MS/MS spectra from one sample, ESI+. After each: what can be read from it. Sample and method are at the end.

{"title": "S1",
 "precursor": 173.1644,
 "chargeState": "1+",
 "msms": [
  {"mz": 173.164, "I": 100.0, "assignment": "C9H21N2O+ (precursor)"},
  {"mz": 156.139, "I": 40.5, "assignment": "C9H18NO+ (loss of NH3)"},
  {"mz": 86.095, "I": 19.7, "assignment": "C5H12N+ (loss of C4H9NO)"},
  {"mz": 150.013, "I": 13.4},
  {"mz": 139.082, "I": 7.3},
  {"mz": 167.043, "I": 5.3},
  {"mz": 90.949, "I": 5.2},
  {"mz": 105.035, "I": 5.0},
  {"mz": 150.058, "I": 4.4},
  {"mz": 84.957, "I": 4.0}
]}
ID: Ion C9H21N2O+, likely [M+H]+ of C9H20N2O; structure open. (p = 0.96). Retention 50 s.
Candidates for C9H20N2O [M+H]+, with the chance of each: 20% 5-morpholin-4-ylpentan-1-amine, NCCCCCN1CCOCC1; 6% N-(5-aminopentyl)-2-methylpropanamide, CC(C)C(=O)NCCCCCN; 74% none of these

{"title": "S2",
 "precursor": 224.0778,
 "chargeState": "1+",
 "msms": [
  {"mz": 224.078, "I": 100.0, "assignment": "C8H10N5O3+ (precursor)"},
  {"mz": 178.073, "I": 68.1, "assignment": "C7H8N5O+ (loss of CH2O2)"},
  {"mz": 135.030, "I": 12.0, "assignment": "C5H3N4O+ (loss of C3H7NO2)"},
  {"mz": 162.056, "I": 9.5},
  {"mz": 179.070, "I": 5.7},
  {"mz": 159.969, "I": 5.4},
  {"mz": 153.041, "I": 3.7, "assignment": "C5H5N4O2+ (loss of C3H5NO)"},
  {"mz": 206.062, "I": 3.3},
  {"mz": 133.047, "I": 3.1},
  {"mz": 182.983, "I": 2.9},
  {"mz": 206.049, "I": 2.7},
  {"mz": 134.036, "I": 2.5},
  {"mz": 180.075, "I": 2.5},
  {"mz": 206.094, "I": 2.5},
  {"mz": 207.050, "I": 2.4},
  {"mz": 120.081, "I": 2.2},
  {"mz": 124.037, "I": 2.2},
  {"mz": 136.102, "I": 2.0},
  {"mz": 166.046, "I": 1.9},
  {"mz": 147.094, "I": 1.8},
  {"mz": 111.044, "I": 1.7},
  {"mz": 163.054, "I": 1.7}
]}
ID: Ion C8H10N5O3+, likely [M+H]+ of C8H9N5O3; structure open. (p = 0.91). Retention 46 s.

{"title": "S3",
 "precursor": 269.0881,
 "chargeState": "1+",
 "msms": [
  {"mz": 137.046, "I": 100.0, "assignment": "C5H5N4O+"},
  {"mz": 136.062, "I": 14.4, "assignment": "C4H10NO4+"},
  {"mz": 152.057, "I": 12.7},
  {"mz": 138.047, "I": 6.2},
  {"mz": 197.054, "I": 5.8},
  {"mz": 163.059, "I": 4.8},
  {"mz": 254.111, "I": 4.8},
  {"mz": 179.045, "I": 4.7, "assignment": "C8H7N2O3+ (loss of C2H6N2O2)"},
  {"mz": 86.097, "I": 4.5},
  {"mz": 110.072, "I": 4.2, "assignment": "C5H8N3+"},
  {"mz": 207.118, "I": 3.6},
  {"mz": 121.049, "I": 3.5},
  {"mz": 85.025, "I": 3.4},
  {"mz": 226.076, "I": 3.3},
  {"mz": 134.053, "I": 3.3},
  {"mz": 165.052, "I": 3.3},
  {"mz": 235.069, "I": 3.2},
  {"mz": 84.085, "I": 3.1},
  {"mz": 115.045, "I": 2.9},
  {"mz": 208.060, "I": 2.9},
  {"mz": 198.107, "I": 2.8},
  {"mz": 227.082, "I": 2.8}
]}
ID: Ion C10H13N4O5+, likely [M+H]+ of C10H12N4O5; structure open. (p = 0.90). Retention 27 s.
Candidates for C10H12N4O5 [M+H]+, with the chance of each: 21% Allopurinol riboside, OCC1OC(n2ncc3c(O)ncnc32)C(O)C1O; 4% Inosine, O=c1nc[nH]c2c1ncn2C1OC(CO)C(O)C1O; 75% none of these

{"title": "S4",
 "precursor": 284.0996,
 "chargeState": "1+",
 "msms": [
  {"mz": 152.056, "I": 100.0, "assignment": "C5H6N5O+"},
  {"mz": 153.039, "I": 12.6},
  {"mz": 282.125, "I": 6.0},
  {"mz": 152.024, "I": 5.6},
  {"mz": 130.085, "I": 5.3},
  {"mz": 238.115, "I": 4.9},
  {"mz": 150.079, "I": 4.5},
  {"mz": 208.060, "I": 4.3},
  {"mz": 263.147, "I": 4.2},
  {"mz": 135.034, "I": 4.1},
  {"mz": 182.074, "I": 3.9},
  {"mz": 265.119, "I": 3.8},
  {"mz": 114.065, "I": 3.6},
  {"mz": 184.062, "I": 3.5},
  {"mz": 230.087, "I": 3.5},
  {"mz": 275.147, "I": 3.3},
  {"mz": 136.068, "I": 3.2},
  {"mz": 176.079, "I": 3.2},
  {"mz": 227.099, "I": 3.2},
  {"mz": 282.158, "I": 3.2},
  {"mz": 263.127, "I": 3.1},
  {"mz": 125.043, "I": 3.0}
]}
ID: Ion C10H14N5O5+, likely [M+H]+ of C10H13N5O5; structure open. Likely class: Purine nucleosides. (p = 0.90). Retention 35 s.

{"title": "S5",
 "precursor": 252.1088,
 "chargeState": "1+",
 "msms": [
  {"mz": 136.061, "I": 100.0, "assignment": "C5H6N5+"},
  {"mz": 137.045, "I": 46.7, "assignment": "C5H5N4O+"},
  {"mz": 252.108, "I": 39.7, "assignment": "C10H14N5O3+ (precursor)"},
  {"mz": 178.076, "I": 7.7},
  {"mz": 199.049, "I": 5.8},
  {"mz": 234.118, "I": 5.5},
  {"mz": 177.068, "I": 5.1},
  {"mz": 86.096, "I": 4.7},
  {"mz": 195.002, "I": 4.7},
  {"mz": 190.080, "I": 4.6},
  {"mz": 235.114, "I": 4.6},
  {"mz": 239.129, "I": 4.3},
  {"mz": 178.057, "I": 4.2},
  {"mz": 230.057, "I": 4.0},
  {"mz": 173.062, "I": 3.9},
  {"mz": 179.031, "I": 3.9},
  {"mz": 188.060, "I": 3.9},
  {"mz": 213.976, "I": 3.9},
  {"mz": 95.012, "I": 3.8},
  {"mz": 135.016, "I": 3.8},
  {"mz": 236.052, "I": 3.8},
  {"mz": 138.047, "I": 3.6}
]}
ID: Ion C10H14N5O3+, likely [M+H]+ of C10H13N5O3; structure open. (p = 0.90). Retention 30 s.
Candidates for C10H13N5O3 [M+H]+, with the chance of each: 19% cordycepin, Nc1ncnc2c1ncn2C1OC(CO)CC1O; 4% 5'-deoxyadenosine, CC1OC(n2cnc3c(N)ncnc32)C(O)C1O; 77% none of these

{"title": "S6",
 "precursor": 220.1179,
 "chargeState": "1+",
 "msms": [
  {"mz": 220.118, "I": 100.0, "assignment": "C9H18NO5+ (precursor)"},
  {"mz": 202.106, "I": 10.9, "assignment": "C9H16NO4+ (loss of H2O)"},
  {"mz": 90.055, "I": 9.6, "assignment": "C3H8NO2+"},
  {"mz": 184.098, "I": 5.0, "assignment": "C9H14NO3+ (loss of 2 H2O)"},
  {"mz": 116.036, "I": 2.7},
  {"mz": 185.102, "I": 2.6},
  {"mz": 159.088, "I": 2.3},
  {"mz": 130.055, "I": 2.3},
  {"mz": 202.082, "I": 2.3},
  {"mz": 186.092, "I": 2.0},
  {"mz": 166.087, "I": 1.9, "assignment": "C9H12NO2+ (loss of 3 H2O)"},
  {"mz": 146.060, "I": 1.7},
  {"mz": 218.050, "I": 1.7},
  {"mz": 156.102, "I": 1.6, "assignment": "C8H14NO2+ (loss of CH2O2 + H2O)"},
  {"mz": 170.055, "I": 1.5},
  {"mz": 91.047, "I": 1.4},
  {"mz": 144.995, "I": 1.4},
  {"mz": 172.991, "I": 1.4},
  {"mz": 178.139, "I": 1.3},
  {"mz": 113.062, "I": 1.3},
  {"mz": 132.102, "I": 1.3, "assignment": "C6H14NO2+ (loss of C3H4O3)"},
  {"mz": 136.074, "I": 1.3}
]}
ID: Composition C9H18NO5+; not identified further. (p = 1.00). Retention 65 s.
Candidates for C9H17NO5 [M+H]+, with the chance of each: 48% pantothenic acid, CC(C)(CO)C(O)C(=O)NCCC(=O)O; 10% Hyacinthacine c4, CC1C(O)C(O)C2C(O)C(O)C(CO)N12; 4% 3-[(2,4-dihydroxy-4-methylpentanoyl)amino]propanoic acid, CC(C)(O)CC(O)C(=O)NCCC(=O)O; 38% none of these

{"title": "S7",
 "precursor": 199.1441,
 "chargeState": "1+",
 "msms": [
  {"mz": 100.076, "I": 100.0, "assignment": "C5H10NO+ (loss of C5H9NO)"},
  {"mz": 151.091, "I": 9.7},
  {"mz": 182.075, "I": 7.6},
  {"mz": 161.029, "I": 7.4},
  {"mz": 177.101, "I": 6.5},
  {"mz": 188.062, "I": 6.5},
  {"mz": 175.022, "I": 6.3},
  {"mz": 159.016, "I": 6.1},
  {"mz": 170.029, "I": 6.1},
  {"mz": 181.037, "I": 6.1},
  {"mz": 82.068, "I": 5.9},
  {"mz": 169.100, "I": 5.9},
  {"mz": 100.109, "I": 5.7},
  {"mz": 154.085, "I": 5.7, "assignment": "C8H12NO2+ (loss of C2H7N)"},
  {"mz": 193.044, "I": 5.5},
  {"mz": 116.068, "I": 5.3},
  {"mz": 140.004, "I": 4.9},
  {"mz": 153.018, "I": 4.9},
  {"mz": 166.087, "I": 4.9},
  {"mz": 112.038, "I": 4.8, "assignment": "C5H6NO2+ (loss of C5H13N)"},
  {"mz": 84.043, "I": 4.6, "assignment": "C4H6NO+"},
  {"mz": 165.065, "I": 4.2}
]}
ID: Composition C10H19N2O2+; not identified further. (p = 0.94). Retention 50 s.

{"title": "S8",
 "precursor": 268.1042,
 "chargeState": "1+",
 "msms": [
  {"mz": 152.057, "I": 100.0, "assignment": "C5H6N5O+"},
  {"mz": 137.044, "I": 48.2},
  {"mz": 153.043, "I": 19.8},
  {"mz": 120.046, "I": 16.4},
  {"mz": 153.063, "I": 13.7},
  {"mz": 135.031, "I": 10.5, "assignment": "C5H3N4O+"},
  {"mz": 138.051, "I": 7.5},
  {"mz": 263.144, "I": 7.3},
  {"mz": 130.086, "I": 6.9, "assignment": "C6H12NO2+"},
  {"mz": 120.079, "I": 6.5},
  {"mz": 86.097, "I": 6.2},
  {"mz": 176.095, "I": 5.8},
  {"mz": 98.062, "I": 5.4},
  {"mz": 136.076, "I": 5.4, "assignment": "C8H10NO+"},
  {"mz": 242.113, "I": 5.4},
  {"mz": 150.054, "I": 5.0},
  {"mz": 206.094, "I": 5.0},
  {"mz": 168.058, "I": 4.9},
  {"mz": 252.148, "I": 4.9},
  {"mz": 170.031, "I": 4.5},
  {"mz": 210.095, "I": 4.5},
  {"mz": 121.073, "I": 4.2}
]}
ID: Ion C10H14N5O4+, likely [M+H]+ of C10H13N5O4; structure open. (p = 0.93). Retention 40 s.
Candidates for C10H13N5O4 [M+H]+, with the chance of each: 6% Nc1nc(=O)c2ncn(C3OC(CO)CC3O)c2[nH]1; 6% 2'-Deoxyguanosine, N=c1nc(O)c2ncn(C3CC(O)C(CO)O3)c2[nH]1; 88% none of these

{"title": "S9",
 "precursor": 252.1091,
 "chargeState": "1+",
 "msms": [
  {"mz": 136.062, "I": 100.0, "assignment": "C5H6N5+"},
  {"mz": 137.046, "I": 50.6, "assignment": "C5H5N4O+"},
  {"mz": 252.111, "I": 21.8, "assignment": "C10H14N5O3+ (precursor)"},
  {"mz": 86.098, "I": 11.5},
  {"mz": 233.072, "I": 10.7},
  {"mz": 218.149, "I": 9.8},
  {"mz": 178.073, "I": 9.4, "assignment": "C7H8N5O+ (loss of C3H6O2)"},
  {"mz": 117.055, "I": 9.2, "assignment": "C5H9O3+"},
  {"mz": 224.067, "I": 9.0},
  {"mz": 161.041, "I": 8.4},
  {"mz": 165.057, "I": 8.4},
  {"mz": 241.052, "I": 8.4},
  {"mz": 137.069, "I": 8.2},
  {"mz": 209.099, "I": 7.7},
  {"mz": 110.069, "I": 6.7},
  {"mz": 132.103, "I": 6.7},
  {"mz": 138.052, "I": 6.5},
  {"mz": 140.010, "I": 6.5, "assignment": "C4H2N3O3+"},
  {"mz": 207.050, "I": 6.5},
  {"mz": 233.044, "I": 6.5},
  {"mz": 228.101, "I": 6.3},
  {"mz": 135.036, "I": 6.1}
]}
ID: Ion C10H14N5O3+, likely [M+H]+ of C10H13N5O3; structure open. Likely class: Imidazopyrimidines. (p = 0.92). Retention 27 s.
Candidates for C10H13N5O3 [M+H]+, with the chance of each: 10% cordycepin, Nc1ncnc2c1ncn2C1OC(CO)CC1O; 90% none of these

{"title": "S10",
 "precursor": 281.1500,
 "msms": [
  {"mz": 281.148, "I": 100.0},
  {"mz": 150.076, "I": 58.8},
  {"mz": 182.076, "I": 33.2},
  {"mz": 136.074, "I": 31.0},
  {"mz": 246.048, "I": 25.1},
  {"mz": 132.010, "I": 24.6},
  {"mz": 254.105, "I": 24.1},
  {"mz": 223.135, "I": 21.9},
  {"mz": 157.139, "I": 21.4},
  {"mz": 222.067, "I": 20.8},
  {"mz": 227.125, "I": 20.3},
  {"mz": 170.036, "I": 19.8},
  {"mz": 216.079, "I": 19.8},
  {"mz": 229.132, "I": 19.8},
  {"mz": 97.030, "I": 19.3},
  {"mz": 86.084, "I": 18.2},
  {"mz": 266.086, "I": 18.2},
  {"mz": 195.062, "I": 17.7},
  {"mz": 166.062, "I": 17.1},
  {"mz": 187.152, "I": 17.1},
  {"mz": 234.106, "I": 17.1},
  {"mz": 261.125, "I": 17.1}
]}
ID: No confident match or formula. Retention 58 s.

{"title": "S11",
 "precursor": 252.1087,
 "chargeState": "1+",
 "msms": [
  {"mz": 136.063, "I": 100.0},
  {"mz": 137.045, "I": 58.7, "assignment": "C5H5N4O+"},
  {"mz": 138.046, "I": 12.1},
  {"mz": 178.075, "I": 7.5},
  {"mz": 188.073, "I": 7.0},
  {"mz": 136.040, "I": 6.3, "assignment": "C7H6NO2+"},
  {"mz": 113.964, "I": 6.0},
  {"mz": 176.987, "I": 5.2},
  {"mz": 176.127, "I": 5.0},
  {"mz": 214.989, "I": 4.9},
  {"mz": 135.017, "I": 4.6},
  {"mz": 162.113, "I": 4.5},
  {"mz": 94.028, "I": 4.3, "assignment": "C5H4NO+"},
  {"mz": 208.099, "I": 4.3},
  {"mz": 176.063, "I": 4.0},
  {"mz": 180.015, "I": 4.0},
  {"mz": 207.080, "I": 4.0},
  {"mz": 239.948, "I": 4.0},
  {"mz": 161.070, "I": 3.9},
  {"mz": 237.092, "I": 3.9},
  {"mz": 236.098, "I": 3.8},
  {"mz": 130.085, "I": 3.6}
]}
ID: Ion C10H14N5O3+, likely [M+H]+ of C10H13N5O3; structure open. Likely class: Imidazopyrimidines. (p = 0.93). Retention 29 s.
Candidates for C10H13N5O3 [M+H]+, with the chance of each: 10% cordycepin, Nc1ncnc2c1ncn2C1OC(CO)CC1O; 90% none of these

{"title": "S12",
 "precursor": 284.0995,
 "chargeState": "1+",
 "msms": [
  {"mz": 152.057, "I": 100.0, "assignment": "C5H6N5O+"},
  {"mz": 153.041, "I": 13.8, "assignment": "C5H5N4O2+"},
  {"mz": 135.029, "I": 11.0},
  {"mz": 184.056, "I": 9.6},
  {"mz": 284.100, "I": 8.5, "assignment": "C10H14N5O5+ (precursor)"},
  {"mz": 232.061, "I": 8.2},
  {"mz": 133.038, "I": 7.2},
  {"mz": 137.043, "I": 6.8},
  {"mz": 169.097, "I": 6.8, "assignment": "C8H13N2O2+"},
  {"mz": 136.077, "I": 6.5},
  {"mz": 185.099, "I": 5.8},
  {"mz": 187.027, "I": 5.8},
  {"mz": 246.037, "I": 5.8},
  {"mz": 134.096, "I": 5.5},
  {"mz": 267.112, "I": 5.5},
  {"mz": 180.105, "I": 5.3},
  {"mz": 202.074, "I": 5.3},
  {"mz": 268.096, "I": 5.3},
  {"mz": 136.041, "I": 5.2},
  {"mz": 186.093, "I": 5.2},
  {"mz": 219.074, "I": 5.2, "assignment": "C6H11N4O5+ (loss of C4H3N)"},
  {"mz": 134.044, "I": 5.0, "assignment": "C4H8NO4+"}
]}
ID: Ion C10H14N5O5+, likely [M+H]+ of C10H13N5O5; structure open. (p = 1.00). Retention 31 s.
Candidates for C10H13N5O5 [M+H]+, with the chance of each: 16% Guanosine, Nc1nc2c(ncn2C2OC(CO)C(O)C2O)c(=O)[nH]1; 5% Crotonoside, Nc1nc(O)nc2c1ncn2C1OC(CO)C(O)C1O; 79% none of these

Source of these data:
Species: Mus musculus
Mass spectrometer: maXis
Treatment: Streptococcus with PIC
Material: cecum
Dataset: CalTech murine model autism study
